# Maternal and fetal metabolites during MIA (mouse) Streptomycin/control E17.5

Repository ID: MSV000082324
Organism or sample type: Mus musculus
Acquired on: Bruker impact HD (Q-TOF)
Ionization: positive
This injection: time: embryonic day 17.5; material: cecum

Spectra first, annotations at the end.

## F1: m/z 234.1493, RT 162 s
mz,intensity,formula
95.089,4,
104.067,3,
129.107,4,
133.101,3,
134.078,4,
145.088,7,
148.127,4,
157.089,8,
158.089,12,
159.088,4,
161.064,5,
162.099,5,
168.069,5,
172.076,27,C11H10NO+ loss of C3H10O
172.108,4,
173.083,22,
174.095,4,
175.067,6,
179.098,3,
180.109,3,
186.091,11,C12H12NO+ loss of C2H8O
187.065,5,
188.110,5,
189.100,4,
190.149,3,
192.054,6,
200.076,6,
201.082,6,
201.115,78,
202.114,13,
203.101,4,
212.044,4,
216.139,100,C14H18NO+ loss of H2O
217.146,26,
222.047,4,
223.105,5,
## F2: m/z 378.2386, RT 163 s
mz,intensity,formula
86.097,22,C5H12N+
104.051,5,
116.071,4,
120.079,10,
132.101,8,C6H14NO2+
147.114,4,
166.088,15,
167.089,5,
177.048,3,
185.130,5,
185.164,42,C10H21N2O+
186.168,4,
195.060,3,
211.133,5,C12H19O3+
213.160,100,C11H21N2O2+
214.161,23,
231.135,3,
244.164,5,C11H22N3O3+
247.151,4,
263.145,6,C19H19O+
265.164,5,
279.171,13,C15H23N2O3+ loss of C5H9NO
280.178,4,
292.691,4,
305.252,3,
332.146,3,
333.171,4,
334.177,4,
344.119,4,
362.227,3,
369.222,3,
375.181,3,
376.149,3,
376.218,14,
376.700,4,
378.241,42,precursor
## F3: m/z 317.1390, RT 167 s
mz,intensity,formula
107.049,20,C7H7O+
115.057,5,
117.072,4,
120.083,5,
123.044,7,C7H7O2+
133.065,58,C9H9O+
134.071,8,
145.065,6,C10H9O+
146.072,4,
149.059,8,C9H9O2+
158.115,3,
159.079,15,
161.061,20,C10H9O2+
162.066,6,
169.106,3,
170.071,3,
178.139,4,
179.073,17,
187.075,20,C12H11O2+
187.146,3,
193.088,4,
205.085,19,C12H13O3+
221.095,4,
225.090,3,
232.113,3,
235.116,6,
239.106,11,C16H15O2+ loss of C2H6O3
240.078,4,
255.169,5,
263.111,16,
281.119,100,C18H17O3+ loss of 2 H2O
282.118,20,
283.097,3,
299.139,4,
300.128,3,
315.180,7,
## F4: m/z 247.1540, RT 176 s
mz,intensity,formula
81.070,2,
91.054,2,
97.066,3,
107.085,4,C8H11+
110.071,2,
121.100,3,
123.118,5,C9H15+
131.083,3,
147.117,14,C11H15+
157.101,5,C12H13+ loss of H10O5
159.036,2,
165.128,14,C11H17O+ loss of CH6O4
175.114,6,
176.118,6,
193.124,14,C12H17O2+ loss of 3 H2O
205.130,4,
206.131,2,
211.134,11,C12H19O3+ loss of 2 H2O
212.134,5,
229.112,4,
229.143,100,C12H21O4+ loss of H2O
230.145,17,
234.118,2,
## F5: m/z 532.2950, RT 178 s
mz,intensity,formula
86.096,16,C5H12N+
120.081,12,C8H10N+
126.021,36,C2H8NO3S+
136.076,16,C8H10NO+
147.114,9,
159.089,9,
183.116,12,C14H15+
197.133,9,C15H17+
201.124,8,
208.063,11,C7H14NO4S+
209.129,8,
211.146,10,
223.151,9,C14H23S+
227.142,22,C16H19O+
227.173,13,
251.099,9,
317.229,18,
318.231,10,
335.237,54,C24H31O+
336.235,17,C20H34NOS+
352.158,8,
353.243,14,
460.194,9,
460.249,100,
461.253,33,
462.256,9,
478.258,68,
479.268,27,C23H43O8S+ loss of C3H3N
496.273,75,C26H42NO6S+ loss of 2 H2O
497.269,15,
514.285,24,C26H44NO7S+ loss of H2O
515.291,12,
529.214,12,
529.803,10,
530.270,21,
532.289,29,precursor
## F6: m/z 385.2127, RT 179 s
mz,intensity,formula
86.096,8,C5H12N+
107.050,6,C7H7O+
120.081,7,C8H10N+
121.065,10,C8H9O+
129.101,2,
130.067,2,
131.052,2,
145.108,2,
149.060,15,C9H9O2+
150.028,3,
150.063,4,
181.105,2,
205.087,2,
216.133,2,
220.133,63,C13H18NO2+
221.135,7,
222.144,3,
225.130,3,
237.159,64,C13H21N2O2+
238.165,6,
255.120,2,
305.096,2,
311.092,3,
323.198,2,
347.184,6,
361.111,4,
362.651,2,
367.141,2,
371.920,2,
378.720,2,
378.772,2,
383.129,3,
383.214,7,
383.246,3,
383.708,2,
385.210,100,precursor
## F7: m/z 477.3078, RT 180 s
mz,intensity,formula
86.097,54,C5H12N+
118.088,5,
120.082,10,
123.046,4,
132.047,6,
136.067,4,
159.059,4,
159.094,4,
166.086,18,C9H12NO2+
171.151,17,C9H19N2O+
173.131,4,
184.100,5,
185.165,70,C10H21N2O+
186.168,8,
199.143,12,C10H19N2O2+
211.093,4,
213.160,73,C11H21N2O2+
214.164,8,
229.156,4,
232.115,4,
250.089,4,
257.100,4,
263.140,5,C14H19N2O3+
265.154,100,C14H21N2O3+
266.160,18,
297.028,4,
312.227,65,C16H30N3O3+
313.223,5,C15H29N4O3+
364.220,4,C19H30N3O4+
376.987,6,
379.168,26,
380.169,8,
459.309,4,
475.250,6,
475.290,15,
477.309,87,precursor
## F8: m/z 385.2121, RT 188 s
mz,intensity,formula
107.051,1,
121.065,9,C8H9O+
149.060,10,C9H9O2+
150.064,1,
219.149,2,C13H19N2O+
220.133,41,C13H18NO2+
221.137,5,
237.106,1,
237.160,35,C13H21N2O2+
238.163,3,
367.199,1,
383.204,2,
385.213,100,precursor
## F9: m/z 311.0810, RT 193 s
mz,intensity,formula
92.047,2,
108.045,5,C6H6NO+
120.053,1,
124.050,1,
127.050,1,C5H7N2O2+
141.054,1,C7H9O3+
154.059,2,
155.068,3,
156.012,14,C6H6NO2S+
156.076,23,C6H10N3O2+
157.015,1,
157.082,1,
158.009,1,
158.080,1,
173.059,1,
196.136,1,
218.024,3,C6H8N3O4S+ loss of C6H7N
230.078,1,
245.104,4,C12H13N4O2+ loss of H2O2S
273.182,1,
291.199,1,
309.204,2,
311.081,100,precursor
## F10: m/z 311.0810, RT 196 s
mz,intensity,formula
92.051,3,
108.044,5,C6H6NO+
127.051,1,
141.051,1,
154.061,1,C6H8N3O2+
155.069,1,
156.012,12,C6H6NO2S+
156.077,20,C6H10N3O2+
157.015,1,
157.080,1,
158.004,1,
173.059,2,
196.130,1,
218.023,2,C6H8N3O4S+ loss of C6H7N
230.080,1,
245.103,4,C12H13N4O2+ loss of H2O2S
291.198,1,
292.196,1,
309.209,2,
311.081,100,precursor
## F11: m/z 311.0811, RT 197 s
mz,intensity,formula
79.054,3,
92.050,4,C6H6N+
108.045,4,C6H6NO+
125.101,3,
127.077,1,
141.053,2,
145.063,2,
154.058,2,
155.071,2,C8H11O3+
155.989,2,
156.011,15,C6H6NO2S+
156.077,33,C6H10N3O2+
157.011,2,
158.009,2,
167.084,2,
172.099,2,
173.058,3,
175.123,1,
182.173,2,
218.024,7,C6H8N3O4S+ loss of C6H7N
222.896,2,
225.111,1,
230.084,2,
236.036,2,
245.105,7,C12H13N4O2+ loss of H2O2S
273.189,4,
280.153,2,
289.069,1,
291.195,4,
292.202,2,
293.200,2,
295.074,2,
297.167,2,
309.140,3,
309.192,1,
311.082,100,precursor
## F12: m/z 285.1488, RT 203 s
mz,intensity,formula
103.056,7,
107.048,70,C7H7O+
108.054,10,
110.075,7,
116.064,9,
120.082,6,
121.064,14,C8H9O+
123.048,18,
128.076,6,
132.832,7,
133.064,65,C9H9O+
139.029,5,
146.076,6,
147.078,28,
154.999,5,
155.120,6,
159.079,27,C11H11O+
160.086,10,
167.031,7,
169.078,7,
173.097,23,C12H13O+
188.077,5,
203.111,6,
213.060,6,
213.161,5,
221.031,7,
227.181,6,
236.123,9,
236.152,8,
257.077,5,
261.163,6,
267.069,8,
267.094,9,
267.136,100,C18H19O2+ loss of H2O
268.139,12,
285.152,5,
## F13: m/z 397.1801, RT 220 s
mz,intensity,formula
91.056,5,
120.048,6,C4H10NOS+
120.080,11,C8H10N+
132.048,7,C5H10NOS+
136.073,6,
142.086,8,C7H12NO2+
144.084,7,C7H14NS+
147.079,4,
148.076,5,C9H10NO+
149.076,31,
159.059,10,C6H11N2OS+
166.087,7,C9H12NO2+
190.089,35,C8H16NO2S+
196.081,5,
202.109,5,
207.068,5,C8H15O4S+
215.108,5,C14H15O2+
221.130,4,
232.117,5,
249.089,4,
267.117,100,C13H19N2O2S+
268.124,26,
287.203,4,
293.138,4,C16H21O5+
333.241,5,
359.234,7,
363.306,4,
377.284,10,
379.169,57,C19H27N2O4S+ loss of H2O
380.170,11,
385.737,5,
391.225,4,
395.192,6,
395.248,28,
395.292,9,
397.185,5,
## F14: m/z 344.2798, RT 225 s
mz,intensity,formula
79.054,8,C6H7+
82.065,15,C5H8N+
83.086,7,C6H11+
94.068,5,
96.080,6,C6H10N+
97.102,9,C7H13+
105.069,5,C8H9+
107.087,4,
110.096,6,C7H12N+
119.086,5,C9H11+
121.061,5,
121.100,5,
127.111,5,C8H15O+
128.115,5,
131.086,8,C10H11+
135.079,6,
136.116,5,
145.105,6,
177.163,5,C13H21+
185.060,5,
199.159,4,
250.249,5,
255.200,4,
260.237,4,C18H30N+ loss of CH8O4
261.233,5,
273.218,6,
278.250,21,C18H32NO+ loss of CH6O3
290.247,5,C19H32NO+ loss of 3 H2O
291.199,7,
303.192,10,
308.259,100,C19H34NO2+ loss of 2 H2O
309.263,32,
326.232,5,
326.271,48,C19H36NO3+ loss of H2O
327.272,14,
329.188,6,
## F15: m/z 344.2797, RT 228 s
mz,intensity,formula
82.066,12,C5H8N+
93.071,4,
97.102,6,C7H13+
98.111,3,
109.105,3,
110.060,4,
111.115,5,
120.081,3,
127.113,7,
133.103,6,
136.112,3,
147.115,3,
152.148,4,
154.086,9,C8H12NO2+
157.098,3,
182.157,3,
193.158,7,
196.124,3,
205.189,3,
207.210,4,C15H27+
219.170,4,
255.217,3,
261.202,4,
265.104,3,
273.219,10,
274.223,3,
278.233,3,
279.249,4,
290.216,4,
290.243,9,
308.259,100,C19H34NO2+ loss of 2 H2O
309.262,21,
326.219,4,
326.268,48,C19H36NO3+ loss of H2O
327.279,7,
344.280,7,precursor
## F16: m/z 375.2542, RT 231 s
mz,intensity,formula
88.076,18,
101.060,14,C5H9O2+
131.086,8,C10H11+
135.082,8,C9H11O+
135.116,8,C10H15+
143.086,9,C11H11+
147.114,8,
159.119,8,
169.099,7,
171.116,11,C13H15+
175.113,9,
185.134,17,C14H17+
189.133,7,
197.132,8,C15H17+
203.142,9,C14H19O+
209.132,8,
213.128,10,C15H17O+
225.124,10,
227.142,11,C16H19O+
260.182,15,
261.184,10,C17H25O2+
295.225,8,C18H31O3+ loss of C5H4O
298.226,9,
305.246,12,C20H33O2+ loss of C3H2O2
311.237,10,C22H31O+ loss of CH2O2 + H2O
315.234,11,C21H31O2+ loss of C2H4O2
321.221,12,C23H29O+ loss of 3 H2O
329.261,9,
330.256,7,
339.229,46,C23H31O2+ loss of 2 H2O
341.261,9,
357.152,9,
357.242,100,C23H33O3+ loss of H2O
358.244,14,
373.275,25,
375.254,68,precursor
## F17: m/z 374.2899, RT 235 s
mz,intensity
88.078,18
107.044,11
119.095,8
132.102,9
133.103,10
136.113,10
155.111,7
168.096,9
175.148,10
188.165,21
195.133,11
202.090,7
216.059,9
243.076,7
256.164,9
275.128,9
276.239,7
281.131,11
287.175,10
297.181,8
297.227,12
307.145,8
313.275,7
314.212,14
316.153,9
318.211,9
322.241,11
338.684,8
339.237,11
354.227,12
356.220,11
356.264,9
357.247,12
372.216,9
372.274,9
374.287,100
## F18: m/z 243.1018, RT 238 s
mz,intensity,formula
107.049,44,C7H7O+ hydroxybenzyl
123.044,100,C7H7O2+
124.050,3,
133.065,72,C9H9O+
134.067,4,
137.058,5,
149.059,6,C9H9O2+ loss of C6H6O
194.113,3,
212.184,2,
229.141,3,
243.101,89,precursor

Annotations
F1 (234.1493): The ion is C14H20NO2+.
F2 (378.2386): Ion C20H32N3O4+, likely [M+H]+ of C20H31N3O4; structure open. Likely class: Polypeptides.
Candidates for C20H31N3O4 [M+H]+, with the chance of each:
  Leu-Val-Phe, CC(C)CC(N)C(=O)NC(C(=O)NC(Cc1ccccc1)C(=O)O)C(C)C (0.15)
  Ile-Val-Phe, CCC(C)C(N)C(=O)NC(C(=O)NC(Cc1ccccc1)C(=O)O)C(C)C (0.08)
  Val-Ile-Phe, CCC(C)C(NC(=O)C(N)C(C)C)C(=O)NC(Cc1ccccc1)C(=O)O (0.05)
  Val-Leu-Phe, CC(C)CC(NC(=O)C(N)C(C)C)C(=O)NC(Cc1ccccc1)C(=O)O (0.04)
  other (0.68)
F3 (317.1390): Ion C18H21O5+, likely [M+H]+ of C18H20O5; structure open.
F4 (247.1540): Ion C12H23O5+, likely [M+H]+ of C12H22O5; structure open.
Candidates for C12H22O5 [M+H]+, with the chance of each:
  3-hydroxydodecanedioic acid, O=C(O)CCCCCCCCC(O)CC(=O)O (0.30)
  6-hydroxydodecanedioic acid, O=C(O)CCCCCC(O)CCCCC(=O)O (0.05)
  5-hydroxydodecanedioic acid, O=C(O)CCCCCCC(O)CCCC(=O)O (0.05)
  4-hydroxydodecanedioic acid, O=C(O)CCCCCCCC(O)CCC(=O)O (in silico) (0.05)
  other (0.55)
F5 (532.2950): Ion C26H46NO8S+, likely [M+H]+ of C26H45NO8S; structure open. Likely class: Steroids and steroid derivatives.
F6 (385.2127): The ion is C22H29N2O4+.
F7 (477.3078): Ion C25H41N4O5+, likely [M+H]+ of C25H40N4O5; structure open. Likely class: Polypeptides.
Candidates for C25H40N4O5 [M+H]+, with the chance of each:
  CC(C)CC(N)C(=O)NC(C(=O)NC(C(=O)NC(Cc1ccccc1)C(=O)O)C(C)C)C(C)C (in silico) (0.11)
  CCC(C)C(N)C(=O)NC(C(=O)NC(C(=O)NC(Cc1ccccc1)C(=O)O)C(C)C)C(C)C (in silico) (0.07)
  other (0.82)
F8 (385.2121): The ion is C22H29N2O4+.
F9 (311.0810): Sulfadimethoxine, COc1cc(NS(=O)(=O)c2ccc(N)cc2)nc(OC)n1 or a close isomer (C12H14N4O4S, [M+H]+). Likely class: Benzene and substituted derivatives.
Candidates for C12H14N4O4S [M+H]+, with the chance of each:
  Sulfadimethoxine, COc1cc(NS(=O)(=O)c2ccc(N)cc2)nc(OC)n1 (0.39)
  sulphamoprine, COc1cc(OC)nc(NS(=O)(=O)c2ccc(N)cc2)n1 (0.09)
  Sulfadoxine, COc1ncnc(NS(=O)(=O)c2ccc(N)cc2)c1OC (0.05)
  other (0.47)
F10 (311.0810): Sulfadimethoxine, COc1cc(NS(=O)(=O)c2ccc(N)cc2)nc(OC)n1 or a close isomer (C12H14N4O4S, [M+H]+). Likely class: Benzene and substituted derivatives.
Candidates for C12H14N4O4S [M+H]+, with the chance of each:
  Sulfadimethoxine, COc1cc(NS(=O)(=O)c2ccc(N)cc2)nc(OC)n1 (0.39)
  sulphamoprine, COc1cc(OC)nc(NS(=O)(=O)c2ccc(N)cc2)n1 (0.09)
  Sulfadoxine, COc1ncnc(NS(=O)(=O)c2ccc(N)cc2)c1OC (0.05)
  other (0.47)
F11 (311.0811): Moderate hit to Sulfadimethoxine, n1c(OC)cc(NS(=O)(=O)c2ccc(N)cc2)nc1OC; C12H14N4O4S as [M+H]+. The formula is firmer than the structure. The spectrum does not separate it from Sulfadoxine (COc1ncnc(NS(=O)(=O)c2ccc(N)cc2)c1OC). (Benzenoids / Benzene and substituted derivatives)
F12 (285.1488): The ion is C18H21O3+.
Candidates, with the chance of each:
  Enterodiol, OCC(Cc1cccc(O)c1)C(CO)Cc1cccc(O)c1 as [M+H-H2O]+ (0.25)
  Oc1cccc(CC2COCC2Cc2cccc(O)c2)c1 as [M+H]+ (0.08)
  other (0.67)
F13 (397.1801): Ion C19H29N2O5S+, likely [M+H]+ of C19H28N2O5S; structure open.
Candidates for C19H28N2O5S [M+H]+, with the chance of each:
  CC(C)(CO)C(O)C(=O)NCCC(=O)NCCSC(=O)Cc1ccccc1 (in silico) (0.22)
  other (0.78)
F14 (344.2798): The ion is C19H38NO4+.
F15 (344.2797): The ion is C19H38NO4+.
F16 (375.2542): The ion is C23H35O4+. Likely class: Steroids and steroid derivatives.
F17 (374.2899): No confident match or formula.
F18 (243.1018): [M+H]+, C15H14O3, c1c(O)ccc2c1OCC(c1ccc(O)cc1)C2, Equol [level 2]. (Phenylpropanoids and polyketides > Isoflavonoids)
